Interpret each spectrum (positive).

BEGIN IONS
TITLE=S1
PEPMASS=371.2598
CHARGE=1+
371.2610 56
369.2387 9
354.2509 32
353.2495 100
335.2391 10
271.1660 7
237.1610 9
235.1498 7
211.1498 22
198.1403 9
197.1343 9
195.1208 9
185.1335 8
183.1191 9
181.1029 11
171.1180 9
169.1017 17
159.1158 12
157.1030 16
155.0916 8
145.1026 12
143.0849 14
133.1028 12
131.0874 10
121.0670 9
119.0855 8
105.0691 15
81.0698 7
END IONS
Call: Ion formula C24H35O3+; adduct and structure open. Estimated probability 1.00. It comes off at 3.2 min.
Fragment ions: 81.0698: C6H9+; 119.0855: C9H11+; 131.0874: C10H11+; 133.1028: C10H13+; 145.1026: C11H13+; 157.1030: C12H13+; 169.1017: C13H13+; 171.1180: C13H15+; 181.1029: C14H13+; 183.1191: C14H15+; 185.1335: C14H17+; 197.1343: C15H17+; 211.1498: C16H19+; 335.2391: C24H31O+ (2 H2O lost); 353.2495: C24H33O2+ (H2O lost); 371.2610: C24H35O3+ (precursor)

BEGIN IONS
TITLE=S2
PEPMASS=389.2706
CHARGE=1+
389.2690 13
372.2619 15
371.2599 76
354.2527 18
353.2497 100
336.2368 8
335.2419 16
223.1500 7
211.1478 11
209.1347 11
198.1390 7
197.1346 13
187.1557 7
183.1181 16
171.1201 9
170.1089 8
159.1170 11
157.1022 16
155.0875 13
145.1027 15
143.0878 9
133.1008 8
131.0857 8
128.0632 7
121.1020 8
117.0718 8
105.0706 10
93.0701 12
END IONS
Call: Ion formula C24H37O4+; adduct and structure open. Likely class: Steroids and steroid derivatives. Estimated probability 1.00. It comes off at 3.2 min.
Fragment ions: 93.0701: C7H9+; 105.0706: C8H9+; 117.0718: C9H9+; 121.1020: C9H13+; 131.0857: C10H11+; 143.0878: C11H11+; 145.1027: C11H13+; 155.0875: C12H11+; 157.1022: C12H13+; 159.1170: C12H15+; 183.1181: C14H15+; 197.1346: C15H17+; 209.1347: C16H17+; 335.2419: C24H31O+ (3 H2O lost); 353.2497: C24H33O2+ (2 H2O lost); 371.2599: C24H35O3+ (H2O lost); 389.2690: C24H37O4+ (precursor)

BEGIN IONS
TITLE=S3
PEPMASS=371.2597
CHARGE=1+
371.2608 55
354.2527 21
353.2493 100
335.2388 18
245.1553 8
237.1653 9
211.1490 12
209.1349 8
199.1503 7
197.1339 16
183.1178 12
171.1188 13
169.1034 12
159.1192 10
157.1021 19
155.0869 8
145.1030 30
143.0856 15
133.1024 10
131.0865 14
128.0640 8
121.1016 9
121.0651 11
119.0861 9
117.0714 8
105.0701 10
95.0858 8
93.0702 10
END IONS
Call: Ion formula C24H35O3+; adduct and structure open. Estimated probability 1.00. It comes off at 3.2 min.
Fragment ions: 93.0702: C7H9+; 95.0858: C7H11+; 105.0701: C8H9+; 117.0714: C9H9+; 119.0861: C9H11+; 121.0651: C8H9O+; 121.1016: C9H13+; 131.0865: C10H11+; 133.1024: C10H13+; 143.0856: C11H11+; 145.1030: C11H13+; 155.0869: C12H11+; 157.1021: C12H13+; 159.1192: C12H15+; 169.1034: C13H13+; 171.1188: C13H15+; 183.1178: C14H15+; 197.1339: C15H17+; 199.1503: C15H19+; 209.1349: C16H17+; 211.1490: C16H19+; 237.1653: C18H21+; 245.1553: C16H21O2+; 335.2388: C24H31O+ (2 H2O lost); 353.2493: C24H33O2+ (H2O lost); 371.2608: C24H35O3+ (precursor)

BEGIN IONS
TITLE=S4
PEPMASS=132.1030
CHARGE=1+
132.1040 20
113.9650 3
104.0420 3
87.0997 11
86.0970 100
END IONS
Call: Likely formula C6H13NO2 ([M+H]+, ion C6H14NO2+). Estimated probability 1.00. It comes off at 3.1 min.
Structure candidates for C6H13NO2 [M+H]+, most likely first: Leucine, CC(C)CC(N)C(=O)O 31%; Isoleucine, CCC(C)C(N)C(=O)O 7%; something else 62%
Fragment ions: 86.0970: C5H12N+ (CH2O2 lost); 132.1040: C6H14NO2+ (precursor)

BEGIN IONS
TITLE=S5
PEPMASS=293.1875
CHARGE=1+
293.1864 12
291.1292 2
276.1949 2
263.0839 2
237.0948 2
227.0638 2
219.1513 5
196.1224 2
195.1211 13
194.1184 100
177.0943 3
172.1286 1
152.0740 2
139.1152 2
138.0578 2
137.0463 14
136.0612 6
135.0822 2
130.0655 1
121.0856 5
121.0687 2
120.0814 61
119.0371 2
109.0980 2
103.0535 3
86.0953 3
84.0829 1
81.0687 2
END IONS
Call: Likely formula C16H24N2O3 ([M+H]+, ion C16H25N2O3+). Estimated probability 0.99. It comes off at 3.0 min.
Fragment ions: 120.0814: C8H10N+; 194.1184: C11H16NO2+ (C5H9NO lost); 219.1513: C13H19N2O+ (C3H6O2 lost); 293.1864: C16H25N2O3+ (precursor)

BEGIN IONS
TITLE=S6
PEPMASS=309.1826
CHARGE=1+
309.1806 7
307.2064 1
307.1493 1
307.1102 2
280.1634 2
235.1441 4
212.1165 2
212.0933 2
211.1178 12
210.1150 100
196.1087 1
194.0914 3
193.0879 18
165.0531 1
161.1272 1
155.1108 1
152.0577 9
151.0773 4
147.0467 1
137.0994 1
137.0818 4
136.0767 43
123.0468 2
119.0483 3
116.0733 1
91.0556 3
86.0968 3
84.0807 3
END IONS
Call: Likely formula C16H24N2O4 ([M+H]+, ion C16H25N2O4+). Likely class: Carboxylic acids and derivatives. Estimated probability 0.94. It comes off at 2.8 min.
Structure candidates for C16H24N2O4 [M+H]+, most likely first: CCOC(=O)C(Cc1ccc(O)cc1)NC(=O)C(N)C(C)C (in silico) 20%; something else 80%
Fragment ions: 136.0767: C8H10NO+; 193.0879: C11H13O3+; 210.1150: C11H16NO3+ (C5H9NO lost); 309.1806: C16H25N2O4+ (precursor)

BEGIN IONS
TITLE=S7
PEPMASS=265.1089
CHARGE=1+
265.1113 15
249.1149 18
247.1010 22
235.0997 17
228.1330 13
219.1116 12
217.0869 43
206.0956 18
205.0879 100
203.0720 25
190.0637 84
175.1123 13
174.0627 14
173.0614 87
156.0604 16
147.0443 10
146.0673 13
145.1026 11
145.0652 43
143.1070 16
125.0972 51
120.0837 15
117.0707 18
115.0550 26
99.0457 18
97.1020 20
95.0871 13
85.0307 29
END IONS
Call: Ion formula C14H17O5+; adduct and structure open. Estimated probability 0.96. It comes off at 2.9 min.
Fragment ions: 95.0871: C7H11+; 97.1020: C7H13+; 99.0457: C5H7O2+; 115.0550: C9H7+; 117.0707: C9H9+; 125.0972: C8H13O+; 145.0652: C10H9O+; 145.1026: C11H13+; 147.0443: C9H7O2+; 173.0614: C11H9O2+ (C3H8O3 lost); 175.1123: C12H15O+ (C2H2O4 lost); 190.0637: C11H10O3+•; 203.0720: C12H11O3+ (C2H6O2 lost); 205.0879: C12H13O3+ (C2H4O2 lost); 206.0956: C12H14O3+•; 217.0869: C13H13O3+ (CH4O2 lost); 235.0997: C13H15O4+ (CH2O lost); 265.1113: C14H17O5+ (precursor)

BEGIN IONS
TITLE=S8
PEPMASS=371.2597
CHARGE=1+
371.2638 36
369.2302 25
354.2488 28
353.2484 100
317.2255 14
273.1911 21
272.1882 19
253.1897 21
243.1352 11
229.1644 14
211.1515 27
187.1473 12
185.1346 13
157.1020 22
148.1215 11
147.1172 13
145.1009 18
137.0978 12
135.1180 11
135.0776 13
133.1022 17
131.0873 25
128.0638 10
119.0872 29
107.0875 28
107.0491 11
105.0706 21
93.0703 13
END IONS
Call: Ion formula C24H35O3+; adduct and structure open. Estimated probability 0.98. It comes off at 3.2 min.
Fragment ions: 93.0703: C7H9+; 105.0706: C8H9+; 107.0491: C7H7O+; 107.0875: C8H11+; 119.0872: C9H11+; 128.0638: C10H8+•; 131.0873: C10H11+; 133.1022: C10H13+; 135.1180: C10H15+; 137.0978: C9H13O+; 147.1172: C11H15+; 157.1020: C12H13+; 185.1346: C14H17+; 353.2484: C24H33O2+ (H2O lost); 371.2638: C24H35O3+ (precursor)

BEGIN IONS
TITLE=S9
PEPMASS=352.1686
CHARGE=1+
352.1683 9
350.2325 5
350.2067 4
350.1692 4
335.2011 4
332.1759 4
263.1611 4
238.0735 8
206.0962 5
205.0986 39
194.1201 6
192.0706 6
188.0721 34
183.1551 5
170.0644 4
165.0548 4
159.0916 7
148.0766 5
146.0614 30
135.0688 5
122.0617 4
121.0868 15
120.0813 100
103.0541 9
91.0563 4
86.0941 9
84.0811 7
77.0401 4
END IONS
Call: Formula C20H21N3O3, ion [M+H]+. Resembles H-phe-trp-oh (C(N)(Cc1ccccc1)C(=O)NC(Cc1c[nH]c2ccccc12)C(=O)O) but not peak for peak; possibly an isomer. It comes off at 2.9 min.
Fragment ions: 84.0811: C5H10N+; 103.0541: C8H7+; 120.0813: C8H10N+; 146.0614: C9H8NO+; 188.0721: C11H10NO2+; 205.0986: C11H13N2O2+; 352.1683: C20H22N3O3+ (precursor)

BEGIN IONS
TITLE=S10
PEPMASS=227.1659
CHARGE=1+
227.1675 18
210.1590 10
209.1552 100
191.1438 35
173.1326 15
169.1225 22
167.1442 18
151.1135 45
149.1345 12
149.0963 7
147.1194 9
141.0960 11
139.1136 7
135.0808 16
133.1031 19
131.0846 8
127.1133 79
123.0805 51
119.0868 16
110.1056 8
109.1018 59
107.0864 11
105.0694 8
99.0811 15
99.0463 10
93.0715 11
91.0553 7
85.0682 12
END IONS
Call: Likely formula C13H22O3 ([M+H]+, ion C13H23O3+). Estimated probability 0.94. It comes off at 3.0 min.
Fragment ions: 91.0553: C7H7+; 93.0715: C7H9+; 99.0811: C6H11O+; 107.0864: C8H11+; 109.1018: C8H13+; 119.0868: C9H11+; 123.0805: C8H11O+; 127.1133: C8H15O+; 133.1031: C10H13+ (C3H10O3 lost); 139.1136: C9H15O+ (C4H8O2 lost); 149.0963: C10H13O+ (C3H10O2 lost); 149.1345: C11H17+ (C2H6O3 lost); 151.1135: C10H15O+ (C3H8O2 lost); 167.1442: C11H19O+ (C2H4O2 lost); 169.1225: C10H17O2+ (C3H6O lost); 173.1326: C13H17+ (3 H2O lost); 191.1438: C13H19O+ (2 H2O lost); 209.1552: C13H21O2+ (H2O lost); 227.1675: C13H23O3+ (precursor)

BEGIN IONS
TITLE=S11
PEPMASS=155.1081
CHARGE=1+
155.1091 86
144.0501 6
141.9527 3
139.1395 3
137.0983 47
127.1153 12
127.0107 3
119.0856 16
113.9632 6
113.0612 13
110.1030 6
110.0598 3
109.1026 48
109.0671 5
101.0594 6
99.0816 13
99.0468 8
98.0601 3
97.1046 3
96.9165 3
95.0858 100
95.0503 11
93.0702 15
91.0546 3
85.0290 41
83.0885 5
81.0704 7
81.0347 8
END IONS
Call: Likely formula C9H14O2 ([M+H]+, ion C9H15O2+). Estimated probability 0.91. It comes off at 3.3 min.
Structure candidates for C9H14O2 [M+H]+, most likely first: 5-pent-1-enyloxolan-2-one, CCCC=CC1CCC(=O)O1 14%; 5-(3-methylbut-1-enyl)oxolan-2-one, CC(C)C=CC1CCC(=O)O1 4%; something else 82%
Fragment ions: 81.0347: C5H5O+ (C4H10O lost); 81.0704: C6H9+ (C3H6O2 lost); 85.0290: C4H5O2+ (C5H10 lost); 93.0702: C7H9+ (C2H6O2 lost); 95.0503: C6H7O+ (C3H8O lost); 95.0858: C7H11+ (C2H4O2 lost); 99.0816: C6H11O+ (C3H4O lost); 101.0594: C5H9O2+ (C4H6 lost); 109.1026: C8H13+ (CH2O2 lost); 113.0612: C6H9O2+ (C3H6 lost); 119.0856: C9H11+ (2 H2O lost); 137.0983: C9H13O+ (H2O lost); 155.1091: C9H15O2+ (precursor)

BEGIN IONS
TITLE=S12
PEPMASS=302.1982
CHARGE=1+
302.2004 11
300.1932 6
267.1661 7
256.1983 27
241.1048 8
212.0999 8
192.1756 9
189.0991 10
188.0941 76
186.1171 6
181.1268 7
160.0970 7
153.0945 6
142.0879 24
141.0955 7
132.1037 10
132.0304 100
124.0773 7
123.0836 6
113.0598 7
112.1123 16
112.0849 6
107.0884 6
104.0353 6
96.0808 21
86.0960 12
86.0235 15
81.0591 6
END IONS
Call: Likely formula C15H27NO5 ([M+H]+, ion C15H28NO5+). Estimated probability 0.94. It comes off at 3.0 min.
Fragment ions: 86.0235: C3H4NO2+; 86.0960: C5H12N+; 96.0808: C6H10N+; 104.0353: C3H6NO3+; 112.1123: C7H14N+; 113.0598: C6H9O2+; 124.0773: C7H10NO+; 132.0304: C4H6NO4+; 132.1037: C6H14NO2+; 142.0879: C7H12NO2+; 160.0970: C7H14NO3+; 188.0941: C8H14NO4+; 192.1756: C13H22N+

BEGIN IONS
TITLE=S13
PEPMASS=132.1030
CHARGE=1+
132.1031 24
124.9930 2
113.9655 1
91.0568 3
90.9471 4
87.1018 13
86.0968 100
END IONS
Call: Likely formula C6H13NO2 ([M+H]+, ion C6H14NO2+). Likely class: Carboxylic acids and derivatives. Estimated probability 0.99. It comes off at 3.1 min.
Fragment ions: 86.0968: C5H12N+ (CH2O2 lost); 132.1031: C6H14NO2+ (precursor)

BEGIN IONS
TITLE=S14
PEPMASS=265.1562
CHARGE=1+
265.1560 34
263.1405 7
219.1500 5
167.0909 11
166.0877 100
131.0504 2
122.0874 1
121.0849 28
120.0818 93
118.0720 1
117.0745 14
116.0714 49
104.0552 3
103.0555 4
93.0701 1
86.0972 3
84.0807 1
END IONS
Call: Ion formula C14H21N2O3+; adduct and structure open. Likely class: Carboxylic acids and derivatives. Estimated probability 1.00. It comes off at 2.7 min.
Fragment ions: 116.0714: C5H10NO2+; 120.0818: C8H10N+; 166.0877: C9H12NO2+ (C5H9NO lost); 219.1500: C13H19N2O+ (CH2O2 lost); 265.1560: C14H21N2O3+ (precursor)

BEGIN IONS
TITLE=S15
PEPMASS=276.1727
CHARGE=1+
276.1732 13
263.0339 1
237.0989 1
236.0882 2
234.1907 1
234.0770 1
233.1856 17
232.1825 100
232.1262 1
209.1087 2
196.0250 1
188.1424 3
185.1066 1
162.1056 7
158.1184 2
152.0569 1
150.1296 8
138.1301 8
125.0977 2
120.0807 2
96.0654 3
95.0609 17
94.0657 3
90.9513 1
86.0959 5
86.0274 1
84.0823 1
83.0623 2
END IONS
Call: Ion formula C15H22N3O2+; adduct and structure open. Estimated probability 0.95. It comes off at 3.0 min.
Structure candidates for C15H21N3O2 [M+H]+, most likely first: CCCCCc1cccn1C(Cc1cnc[nH]1)C(=O)O (in silico) 12%; something else 88%
Fragment ions: 95.0609: C5H7N2+; 150.1296: C10H16N+; 232.1825: C14H22N3+ (CO2 lost); 276.1732: C15H22N3O2+ (precursor)

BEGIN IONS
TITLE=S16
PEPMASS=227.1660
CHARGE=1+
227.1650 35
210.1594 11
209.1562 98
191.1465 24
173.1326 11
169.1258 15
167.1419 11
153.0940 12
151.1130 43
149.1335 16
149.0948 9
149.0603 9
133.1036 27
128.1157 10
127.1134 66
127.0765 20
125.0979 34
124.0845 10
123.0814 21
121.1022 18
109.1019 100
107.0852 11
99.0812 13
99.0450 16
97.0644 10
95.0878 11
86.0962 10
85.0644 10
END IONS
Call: Likely formula C13H22O3 ([M+H]+, ion C13H23O3+). Estimated probability 0.94. It comes off at 3.0 min.
Fragment ions: 85.0644: C5H9O+; 97.0644: C6H9O+; 99.0450: C5H7O2+; 99.0812: C6H11O+; 107.0852: C8H11+; 109.1019: C8H13+; 121.1022: C9H13+; 123.0814: C8H11O+; 125.0979: C8H13O+; 127.0765: C7H11O2+; 127.1134: C8H15O+; 149.1335: C11H17+ (C2H6O3 lost); 151.1130: C10H15O+ (C3H8O2 lost); 209.1562: C13H21O2+ (H2O lost); 227.1650: C13H23O3+ (precursor)

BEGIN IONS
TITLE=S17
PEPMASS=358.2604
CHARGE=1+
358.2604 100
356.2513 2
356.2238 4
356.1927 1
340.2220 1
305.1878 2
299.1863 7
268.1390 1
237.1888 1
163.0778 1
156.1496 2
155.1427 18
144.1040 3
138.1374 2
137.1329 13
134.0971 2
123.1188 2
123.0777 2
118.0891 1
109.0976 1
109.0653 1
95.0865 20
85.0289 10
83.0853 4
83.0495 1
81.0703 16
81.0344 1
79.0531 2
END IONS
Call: Fragments are those of a acylcarnitine. Mass fits CAR 12:1;O, C19H35NO5, as [M+H]+. It comes off at 3.4 min.
Fragment ions: 81.0344: C5H5O+; 81.0703: C6H9+; 83.0495: C5H7O+; 83.0853: C6H11+; 85.0289: C4H5O2+; 95.0865: C7H11+; 109.0653: C7H9O+; 123.1188: C9H15+; 134.0971: C9H12N+; 137.1329: C10H17+; 144.1040: C7H14NO2+; 163.0778: C10H11O2+; 299.1863: C16H27O5+ (C3H9N lost); 358.2604: C19H36NO5+ (precursor)

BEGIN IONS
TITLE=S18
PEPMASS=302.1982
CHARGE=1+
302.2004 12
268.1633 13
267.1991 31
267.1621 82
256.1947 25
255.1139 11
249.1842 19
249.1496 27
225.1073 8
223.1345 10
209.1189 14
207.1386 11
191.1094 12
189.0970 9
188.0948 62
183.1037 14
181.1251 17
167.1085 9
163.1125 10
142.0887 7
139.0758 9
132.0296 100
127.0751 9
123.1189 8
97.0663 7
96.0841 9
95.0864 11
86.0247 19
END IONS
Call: Ion formula C15H28NO5+; adduct and structure open. Estimated probability 1.00. It comes off at 3.1 min.
Fragment ions: 95.0864: C7H11+; 97.0663: C6H9O+; 123.1189: C9H15+; 139.0758: C8H11O2+; 163.1125: C11H15O+; 167.1085: C10H15O2+; 183.1037: C10H15O3+; 191.1094: C12H15O2+; 207.1386: C13H19O2+ (C2H9NO3 lost); 209.1189: C12H17O3+ (C3H11NO2 lost); 223.1345: C13H19O3+ (C2H9NO2 lost); 249.1496: C15H21O3+ (2 H2O + NH3 lost); 267.1621: C15H23O4+ (H2O + NH3 lost); 302.2004: C15H28NO5+ (precursor)

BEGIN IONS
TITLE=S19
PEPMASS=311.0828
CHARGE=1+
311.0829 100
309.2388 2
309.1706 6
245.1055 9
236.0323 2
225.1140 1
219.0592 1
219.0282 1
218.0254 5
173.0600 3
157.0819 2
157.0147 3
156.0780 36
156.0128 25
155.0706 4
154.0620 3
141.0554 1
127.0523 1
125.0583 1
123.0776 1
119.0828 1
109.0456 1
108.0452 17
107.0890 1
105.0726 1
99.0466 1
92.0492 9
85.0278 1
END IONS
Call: C12H14N4O4S, [M+H]+: Sulfadimethoxine or an isomer (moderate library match). COc1cc(NS(=O)(=O)c2ccc(N)cc2)nc(OC)n1 The isomer Sulfadoxine (COc1ncnc(NS(=O)(=O)c2ccc(N)cc2)c1OC) fits about as well. It comes off at 3.2 min.
Fragment ions: 92.0492: C6H6N+; 108.0452: C6H6NO+; 127.0523: C5H7N2O2+; 154.0620: C6H8N3O2+; 155.0706: C8H11O3+; 156.0128: C6H6NO2S+; 156.0780: C6H10N3O2+; 218.0254: C6H8N3O4S+ (C6H7N lost); 245.1055: C12H13N4O2+ (H2O2S lost); 311.0829: C12H15N4O4S+ (precursor)

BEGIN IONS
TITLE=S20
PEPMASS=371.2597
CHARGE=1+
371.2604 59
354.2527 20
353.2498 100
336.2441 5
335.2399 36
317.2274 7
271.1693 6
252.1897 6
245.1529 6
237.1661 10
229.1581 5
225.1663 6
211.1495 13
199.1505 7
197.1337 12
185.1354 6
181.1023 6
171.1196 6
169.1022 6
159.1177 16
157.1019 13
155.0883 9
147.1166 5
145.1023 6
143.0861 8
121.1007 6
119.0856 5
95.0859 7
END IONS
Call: Ion formula C24H35O3+; adduct and structure open. Likely class: Steroids and steroid derivatives. Estimated probability 1.00. It comes off at 3.4 min.
Fragment ions: 95.0859: C7H11+; 119.0856: C9H11+; 143.0861: C11H11+; 145.1023: C11H13+; 157.1019: C12H13+; 159.1177: C12H15+; 169.1022: C13H13+; 181.1023: C14H13+; 197.1337: C15H17+; 199.1505: C15H19+; 211.1495: C16H19+; 225.1663: C17H21+; 237.1661: C18H21+; 317.2274: C24H29+ (3 H2O lost); 335.2399: C24H31O+ (2 H2O lost); 353.2498: C24H33O2+ (H2O lost); 371.2604: C24H35O3+ (precursor)

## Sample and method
Organism or sample type: Homo sapiens
Acquired on: maXis
Study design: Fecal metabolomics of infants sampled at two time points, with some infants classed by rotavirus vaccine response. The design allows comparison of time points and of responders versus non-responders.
Recent antibiotic use: <1 month
Clinical group: rotavirus vaccine responder
Extract: ethanol extraction
Material: stool
Title: CMI - UVA Fecal Metabolomics 10.11.2018
Tags: CMI, GNPS, Fecal, Metabolomics
